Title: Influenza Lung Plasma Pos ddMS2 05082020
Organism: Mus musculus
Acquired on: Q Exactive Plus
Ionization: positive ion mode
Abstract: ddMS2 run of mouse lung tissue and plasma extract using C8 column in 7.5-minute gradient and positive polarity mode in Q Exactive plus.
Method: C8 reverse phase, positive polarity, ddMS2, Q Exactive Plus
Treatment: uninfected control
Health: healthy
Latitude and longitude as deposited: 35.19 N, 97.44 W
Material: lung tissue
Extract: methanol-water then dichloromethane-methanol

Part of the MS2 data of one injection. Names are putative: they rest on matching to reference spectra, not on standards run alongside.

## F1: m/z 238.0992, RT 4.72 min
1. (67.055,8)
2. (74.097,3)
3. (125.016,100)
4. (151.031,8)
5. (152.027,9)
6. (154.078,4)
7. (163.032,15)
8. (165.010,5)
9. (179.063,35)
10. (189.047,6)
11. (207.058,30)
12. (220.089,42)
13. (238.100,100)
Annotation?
[M+H]+ of Ketamine (C13H16ClNO); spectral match. CNC1(c2ccccc2Cl)CCCCC1=O A positional isomer or stereoisomer could give the same spectrum.
Peak assignments: 67.055: C5H7+; 125.016: C7H6Cl+ chlorobenzyl; 151.031: C9H8Cl+ loss of C4H9NO; 152.027: C8H7ClN+ loss of C5H10O; 163.032: C10H8Cl+ loss of C3H9NO; 165.010: C9H6ClO+ loss of C4H11N; 179.063: C11H12Cl+ loss of C2H5NO; 189.047: C12H10Cl+ loss of CH7NO; 207.058: C12H12ClO+ loss of CH5N; 220.089: C13H15ClN+ loss of H2O; 238.100: C13H17ClNO+ (precursor)

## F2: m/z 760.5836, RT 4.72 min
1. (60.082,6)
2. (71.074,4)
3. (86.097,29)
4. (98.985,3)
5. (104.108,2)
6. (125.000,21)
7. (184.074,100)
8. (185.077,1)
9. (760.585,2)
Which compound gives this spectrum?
phosphatidylcholine; PC 34:1; C42H82NO8P; [M+H]+. Only the total of carbons and double bonds is known.
Peak assignments: 60.082: C3H10N+; 86.097: C5H12N+; 125.000: C2H6O4P+; 184.074: C5H15NO4P+; 760.585: C42H83NO8P+ (precursor)

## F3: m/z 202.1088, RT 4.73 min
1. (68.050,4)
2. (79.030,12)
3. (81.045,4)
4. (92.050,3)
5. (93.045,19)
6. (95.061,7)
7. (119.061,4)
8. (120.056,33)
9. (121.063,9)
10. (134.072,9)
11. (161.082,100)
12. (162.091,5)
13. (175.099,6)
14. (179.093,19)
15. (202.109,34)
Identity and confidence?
Ion formula C10H12N5+; adduct and structure open. (p = 0.99).
Peak assignments: 68.050: C4H6N+; 79.030: C4H3N2+; 93.045: C5H5N2+; 95.061: C5H7N2+; 119.061: C7H7N2+ loss of C3H5N3; 120.056: C6H6N3+ loss of C4H6N2; 134.072: C7H8N3+ loss of C3H4N2; 161.082: C8H9N4+ loss of C2H3N; 175.099: C9H11N4+ loss of HCN; 202.109: C10H12N5+ (precursor)

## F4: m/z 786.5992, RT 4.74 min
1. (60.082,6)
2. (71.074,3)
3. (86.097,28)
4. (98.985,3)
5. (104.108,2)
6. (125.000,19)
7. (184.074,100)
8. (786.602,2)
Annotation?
phosphatidylcholine; PC 36:2; C44H84NO8P; [M+H]+.
Peak assignments: 60.082: C3H10N+; 86.097: C5H12N+; 125.000: C2H6O4P+; 184.074: C5H15NO4P+; 786.602: C44H85NO8P+ (precursor)

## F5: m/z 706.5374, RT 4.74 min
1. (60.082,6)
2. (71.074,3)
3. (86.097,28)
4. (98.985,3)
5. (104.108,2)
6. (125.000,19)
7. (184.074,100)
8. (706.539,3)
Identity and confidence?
[M+H]+ of PC 30:0, C38H76NO8P (rule-based lipid annotation). Sum composition; the individual chains are not resolved.
Peak assignments: 60.082: C3H10N+; 86.097: C5H12N+; 125.000: C2H6O4P+; 184.074: C5H15NO4P+; 706.539: C38H77NO8P+ (precursor)

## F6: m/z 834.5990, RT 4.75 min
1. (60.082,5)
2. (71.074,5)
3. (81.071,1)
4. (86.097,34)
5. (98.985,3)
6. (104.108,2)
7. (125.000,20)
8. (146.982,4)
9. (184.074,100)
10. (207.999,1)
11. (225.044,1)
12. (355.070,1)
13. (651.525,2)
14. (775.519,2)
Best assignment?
Lipid PC 40:6 (C48H84NO8P, [M+H]+); chains and positions are not fixed. (p = 0.99).
Peak assignments: 60.082: C3H10N+; 86.097: C5H12N+; 125.000: C2H6O4P+; 184.074: C5H15NO4P+

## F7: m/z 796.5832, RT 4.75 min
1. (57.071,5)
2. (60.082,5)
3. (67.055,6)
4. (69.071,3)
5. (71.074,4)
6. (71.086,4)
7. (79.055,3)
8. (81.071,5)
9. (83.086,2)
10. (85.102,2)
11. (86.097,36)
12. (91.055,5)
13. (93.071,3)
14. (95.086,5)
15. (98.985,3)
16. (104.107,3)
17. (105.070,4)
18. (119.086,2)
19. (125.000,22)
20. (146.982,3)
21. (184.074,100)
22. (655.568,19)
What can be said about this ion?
Ion formula C45H83NO8P+; adduct and structure open. Class: Glycerophospholipids. (p = 0.94).
Peak assignments: 57.071: C4H9+; 60.082: C3H10N+; 67.055: C5H7+; 71.086: C5H11+; 81.071: C6H9+; 86.097: C5H12N+; 91.055: C7H7+; 95.086: C7H11+; 125.000: C2H6O4P+; 184.074: C5H15NO4P+; 655.568: C43H75O4+

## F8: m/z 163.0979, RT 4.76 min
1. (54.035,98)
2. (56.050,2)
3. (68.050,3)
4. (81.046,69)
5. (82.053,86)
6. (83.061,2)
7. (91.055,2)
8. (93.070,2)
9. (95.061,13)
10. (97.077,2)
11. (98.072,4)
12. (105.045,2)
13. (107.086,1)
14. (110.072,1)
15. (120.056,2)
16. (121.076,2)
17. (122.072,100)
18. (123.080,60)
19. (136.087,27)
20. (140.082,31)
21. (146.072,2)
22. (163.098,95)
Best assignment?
Ion formula C8H11N4+; adduct and structure open. (p = 1.00).
Peak assignments: 54.035: C3H4N+; 81.046: C4H5N2+ loss of C4H6N2; 95.061: C5H7N2+ loss of C3H4N2; 122.072: C6H8N3+ loss of C2H3N; 123.080: C6H9N3+•; 136.087: C7H10N3+ loss of HCN; 163.098: C8H11N4+ (precursor)

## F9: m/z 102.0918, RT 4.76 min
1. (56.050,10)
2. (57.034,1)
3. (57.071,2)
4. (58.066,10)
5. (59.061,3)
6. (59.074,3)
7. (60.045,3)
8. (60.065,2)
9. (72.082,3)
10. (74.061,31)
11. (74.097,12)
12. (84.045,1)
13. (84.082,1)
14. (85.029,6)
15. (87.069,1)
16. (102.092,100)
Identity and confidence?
Ion formula C5H12NO+; adduct and structure open. Class: Carboxylic acids and derivatives. (p = 1.00).
Peak assignments: 56.050: C3H6N+ loss of C2H6O; 57.071: C4H9+ loss of CH3NO; 58.066: C3H8N+ loss of C2H4O; 60.045: C2H6NO+ loss of C3H6; 72.082: C4H10N+ loss of CH2O; 74.061: C3H8NO+ loss of C2H4; 74.097: C4H12N+ loss of CO; 102.092: C5H12NO+ (precursor)

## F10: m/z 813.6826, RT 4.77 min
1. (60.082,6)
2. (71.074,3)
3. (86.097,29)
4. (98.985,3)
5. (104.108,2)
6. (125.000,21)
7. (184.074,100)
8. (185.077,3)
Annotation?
Fragments are those of a sphingomyelin. Mass fits SM 42:2;O2, C47H93N2O6P, as [M+H]+.
Peak assignments: 60.082: C3H10N+; 86.097: C5H12N+; 125.000: C2H6O4P+; 184.074: C5H15NO4P+

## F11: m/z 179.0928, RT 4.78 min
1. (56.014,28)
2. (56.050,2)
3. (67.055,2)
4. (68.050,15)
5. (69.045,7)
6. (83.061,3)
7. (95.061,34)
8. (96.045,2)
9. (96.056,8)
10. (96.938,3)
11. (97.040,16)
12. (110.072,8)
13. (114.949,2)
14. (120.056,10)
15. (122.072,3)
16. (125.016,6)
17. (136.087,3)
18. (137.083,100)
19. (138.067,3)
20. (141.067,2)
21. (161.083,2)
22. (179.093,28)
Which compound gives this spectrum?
Ion formula C8H11N4O+; adduct and structure open. Class: Azoles. (p = 1.00).
Peak assignments: 56.014: C2H2NO+; 68.050: C4H6N+; 69.045: C3H5N2+; 95.061: C5H7N2+ loss of C3H4N2O; 96.056: C4H6N3+ loss of C4H5NO; 97.040: C4H5N2O+ loss of C4H6N2; 110.072: C5H8N3+ loss of C3H3NO; 120.056: C6H6N3+ loss of C2H5NO; 137.083: C6H9N4+ loss of C2H2O; 179.093: C8H11N4O+ (precursor)

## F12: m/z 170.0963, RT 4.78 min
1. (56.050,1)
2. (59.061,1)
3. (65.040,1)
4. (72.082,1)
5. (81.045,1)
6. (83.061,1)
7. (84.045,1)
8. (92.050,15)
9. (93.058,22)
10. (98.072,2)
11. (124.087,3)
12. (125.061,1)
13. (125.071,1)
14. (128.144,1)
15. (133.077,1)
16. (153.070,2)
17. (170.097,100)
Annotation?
Ion formula C12H12N+; adduct and structure open. (p = 1.00).
Peak assignments: 56.050: C3H6N+; 92.050: C6H6N+ loss of C6H6; 93.058: C6H7N+•; 153.070: C12H9+ loss of NH3; 170.097: C12H12N+ (precursor)

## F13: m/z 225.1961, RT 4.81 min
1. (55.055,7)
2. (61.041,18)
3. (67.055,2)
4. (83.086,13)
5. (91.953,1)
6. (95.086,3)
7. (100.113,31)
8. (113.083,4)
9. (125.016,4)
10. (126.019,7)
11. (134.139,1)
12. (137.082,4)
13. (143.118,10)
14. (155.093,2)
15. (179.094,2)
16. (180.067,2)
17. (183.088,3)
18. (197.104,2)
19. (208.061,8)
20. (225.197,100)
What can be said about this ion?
Dicyclohexylurea, O=C(NC1CCCCC1)NC1CCCCC1; C13H24N2O, [M+H]+. No standard was run. (p = 0.97).
Peak assignments: 55.055: C4H7+; 67.055: C5H7+; 83.086: C6H11+ (*C1CCCCC1); 95.086: C7H11+; 100.113: C6H14N+ (*NC1CCCCC1); 143.118: C7H15N2O+ (*NC(=O)NC1CCCCC1); 225.197: C13H25N2O+ (precursor)
Possible structures for C13H24N2O [M+H]+ (probability): Dicyclohexylurea, O=C(NC1CCCCC1)NC1CCCCC1: 97%; something else: 3%

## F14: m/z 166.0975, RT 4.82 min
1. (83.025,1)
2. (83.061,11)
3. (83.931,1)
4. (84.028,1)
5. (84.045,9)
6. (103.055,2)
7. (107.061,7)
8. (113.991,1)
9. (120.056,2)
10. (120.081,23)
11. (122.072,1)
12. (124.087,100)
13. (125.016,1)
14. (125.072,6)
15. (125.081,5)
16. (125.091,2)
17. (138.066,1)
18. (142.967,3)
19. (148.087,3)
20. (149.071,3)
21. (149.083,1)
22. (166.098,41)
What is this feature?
Likely formula C8H11N3O ([M+H]+, ion C8H12N3O+). (p = 0.85).
Peak assignments: 83.061: C4H7N2+ loss of C4H5NO; 84.045: C4H6NO+ loss of C4H6N2; 107.061: C6H7N2+ loss of C2H5NO; 124.087: C6H10N3+ loss of C2H2O; 125.072: C6H9N2O+ loss of C2H3N; 166.098: C8H12N3O+ (precursor)

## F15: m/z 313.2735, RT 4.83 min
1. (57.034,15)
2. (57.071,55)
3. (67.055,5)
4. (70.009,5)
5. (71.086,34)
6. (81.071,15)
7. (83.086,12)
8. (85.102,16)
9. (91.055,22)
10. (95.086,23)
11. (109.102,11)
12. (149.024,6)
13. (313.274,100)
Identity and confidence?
Ion formula C19H37O3+; adduct and structure open. Class: Glycerolipids. (p = 1.00).
Peak assignments: 57.034: C3H5O+; 57.071: C4H9+; 67.055: C5H7+; 71.086: C5H11+; 81.071: C6H9+; 83.086: C6H11+; 85.102: C6H13+; 91.055: C7H7+; 95.086: C7H11+; 109.102: C8H13+; 313.274: C19H37O3+ (precursor)

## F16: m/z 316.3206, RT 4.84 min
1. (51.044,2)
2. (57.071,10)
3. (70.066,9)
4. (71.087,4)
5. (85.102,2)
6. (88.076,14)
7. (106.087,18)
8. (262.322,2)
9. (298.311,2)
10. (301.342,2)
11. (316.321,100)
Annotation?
Ion formula C19H42NO2+; adduct and structure open. (p = 1.00).
Peak assignments: 57.071: C4H9+; 71.087: C5H11+; 85.102: C6H13+; 298.311: C19H40NO+ loss of H2O; 316.321: C19H42NO2+ (precursor)

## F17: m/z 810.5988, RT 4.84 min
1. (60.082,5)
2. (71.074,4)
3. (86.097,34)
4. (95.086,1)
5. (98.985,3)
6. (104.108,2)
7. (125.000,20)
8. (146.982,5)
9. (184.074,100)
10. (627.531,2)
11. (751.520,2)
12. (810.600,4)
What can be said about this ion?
Likely formula C46H84NO8P ([M+H]+, ion C46H85NO8P+). Class: Glycerophospholipids. (p = 0.94).
Peak assignments: 60.082: C3H10N+; 86.097: C5H12N+; 125.000: C2H6O4P+; 184.074: C5H15NO4P+; 810.600: C46H85NO8P+ (precursor)

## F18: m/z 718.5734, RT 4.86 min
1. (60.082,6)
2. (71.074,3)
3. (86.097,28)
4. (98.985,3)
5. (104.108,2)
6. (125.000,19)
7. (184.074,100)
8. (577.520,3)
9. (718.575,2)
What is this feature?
Lipid: PC O-32:1 (C40H80NO7P, [M+H]+). Sum composition; the individual chains are not resolved.
Peak assignments: 60.082: C3H10N+; 86.097: C5H12N+; 125.000: C2H6O4P+; 184.074: C5H15NO4P+; 718.575: C40H81NO7P+ (precursor)

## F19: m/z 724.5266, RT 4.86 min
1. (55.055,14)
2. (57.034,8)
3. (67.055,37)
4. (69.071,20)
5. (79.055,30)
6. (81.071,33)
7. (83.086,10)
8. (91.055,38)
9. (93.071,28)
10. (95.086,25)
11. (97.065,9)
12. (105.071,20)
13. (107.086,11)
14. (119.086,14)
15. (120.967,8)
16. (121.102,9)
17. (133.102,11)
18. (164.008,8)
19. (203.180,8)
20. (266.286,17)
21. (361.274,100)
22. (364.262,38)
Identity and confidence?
Lipid PE O-36:5 (C41H74NO7P, [M+H]+); chains and positions are not fixed. (p = 0.98).
Peak assignments: 55.055: C4H7+; 57.034: C3H5O+; 67.055: C5H7+; 69.071: C5H9+; 79.055: C6H7+; 81.071: C6H9+; 83.086: C6H11+; 91.055: C7H7+; 93.071: C7H9+; 95.086: C7H11+; 97.065: C6H9O+; 105.071: C8H9+; 107.086: C8H11+; 119.086: C9H11+; 121.102: C9H13+; 133.102: C10H13+; 203.180: C15H23+; 266.286: C18H36N+; 361.274: C23H37O3+; 364.262: C18H39NO4P+

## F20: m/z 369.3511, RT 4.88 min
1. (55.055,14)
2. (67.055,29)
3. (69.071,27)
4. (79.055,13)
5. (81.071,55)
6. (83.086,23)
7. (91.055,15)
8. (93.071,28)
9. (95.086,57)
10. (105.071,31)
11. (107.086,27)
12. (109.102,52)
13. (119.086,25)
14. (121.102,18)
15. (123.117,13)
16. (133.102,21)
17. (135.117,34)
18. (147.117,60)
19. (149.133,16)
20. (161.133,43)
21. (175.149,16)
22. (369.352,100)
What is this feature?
Ion formula C27H45+; adduct and structure open. Class: Steroids and steroid derivatives. (p = 1.00).
Peak assignments: 55.055: C4H7+; 67.055: C5H7+; 69.071: C5H9+; 79.055: C6H7+; 81.071: C6H9+; 83.086: C6H11+; 91.055: C7H7+; 93.071: C7H9+; 95.086: C7H11+; 105.071: C8H9+; 107.086: C8H11+; 109.102: C8H13+; 119.086: C9H11+; 121.102: C9H13+; 123.117: C9H15+; 133.102: C10H13+; 135.117: C10H15+; 147.117: C11H15+; 149.133: C11H17+; 161.133: C12H17+; 175.149: C13H19+; 369.352: C27H45+ (precursor)

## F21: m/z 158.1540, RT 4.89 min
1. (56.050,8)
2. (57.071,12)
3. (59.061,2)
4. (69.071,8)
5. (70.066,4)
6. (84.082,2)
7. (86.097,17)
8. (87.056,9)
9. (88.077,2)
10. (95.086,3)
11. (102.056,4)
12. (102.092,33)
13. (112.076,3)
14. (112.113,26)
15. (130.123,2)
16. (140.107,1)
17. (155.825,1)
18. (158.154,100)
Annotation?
Likely formula C9H19NO ([M+H]+, ion C9H20NO+). (p = 0.93).
Peak assignments: 56.050: C3H6N+; 57.071: C4H9+; 69.071: C5H9+ loss of C4H11NO; 70.066: C4H8N+ loss of C5H12O; 84.082: C5H10N+ loss of C4H10O; 86.097: C5H12N+ loss of C4H8O; 88.077: C4H10NO+ loss of C5H10; 95.086: C7H11+ loss of C2H9NO; 102.092: C5H12NO+ loss of C4H8; 112.113: C7H14N+ loss of C2H6O; 130.123: C7H16NO+ loss of C2H4; 158.154: C9H20NO+ (precursor)

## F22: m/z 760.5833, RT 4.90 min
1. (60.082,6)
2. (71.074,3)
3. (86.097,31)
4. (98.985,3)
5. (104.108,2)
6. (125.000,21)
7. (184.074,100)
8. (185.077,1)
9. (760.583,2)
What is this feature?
Fragments are those of a phosphatidylcholine. Mass fits PC 34:1, C42H82NO8P, as [M+H]+.
Peak assignments: 60.082: C3H10N+; 86.097: C5H12N+; 125.000: C2H6O4P+; 184.074: C5H15NO4P+; 760.583: C42H83NO8P+ (precursor)

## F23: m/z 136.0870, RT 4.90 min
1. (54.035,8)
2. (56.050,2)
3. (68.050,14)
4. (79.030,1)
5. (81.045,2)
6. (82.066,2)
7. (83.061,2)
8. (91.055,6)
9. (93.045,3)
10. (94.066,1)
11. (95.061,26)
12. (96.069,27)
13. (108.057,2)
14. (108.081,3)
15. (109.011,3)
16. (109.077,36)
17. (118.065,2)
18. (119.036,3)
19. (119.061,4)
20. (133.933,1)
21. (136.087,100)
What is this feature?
Ion formula C7H10N3+; adduct and structure open. (p = 1.00).
Peak assignments: 54.035: C3H4N+ loss of C4H6N2; 56.050: C3H6N+ loss of C4H4N2; 68.050: C4H6N+ loss of C3H4N2; 81.045: C4H5N2+ loss of C3H5N; 82.066: C5H8N+ loss of C2H2N2; 83.061: C4H7N2+ loss of C3H3N; 93.045: C5H5N2+ loss of C2H5N; 95.061: C5H7N2+ loss of C2H3N; 108.057: C5H6N3+ loss of C2H4; 109.077: C6H9N2+ loss of HCN; 119.061: C7H7N2+ loss of NH3; 136.087: C7H10N3+ (precursor)

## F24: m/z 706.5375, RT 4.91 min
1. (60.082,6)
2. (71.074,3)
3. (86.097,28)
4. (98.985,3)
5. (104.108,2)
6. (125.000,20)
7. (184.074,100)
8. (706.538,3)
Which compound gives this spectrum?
phosphatidylcholine; PC 30:0; C38H76NO8P; [M+H]+.
Peak assignments: 60.082: C3H10N+; 86.097: C5H12N+; 125.000: C2H6O4P+; 184.074: C5H15NO4P+; 706.538: C38H77NO8P+ (precursor)

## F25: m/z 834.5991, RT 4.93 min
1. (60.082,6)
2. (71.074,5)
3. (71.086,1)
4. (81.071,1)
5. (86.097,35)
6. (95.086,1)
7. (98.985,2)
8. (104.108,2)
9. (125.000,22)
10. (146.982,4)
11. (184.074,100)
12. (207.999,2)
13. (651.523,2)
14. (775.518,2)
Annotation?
Lipid PC 40:6 (C48H84NO8P, [M+H]+); chains and positions are not fixed. (p = 0.99).
Peak assignments: 60.082: C3H10N+; 86.097: C5H12N+; 125.000: C2H6O4P+; 184.074: C5H15NO4P+
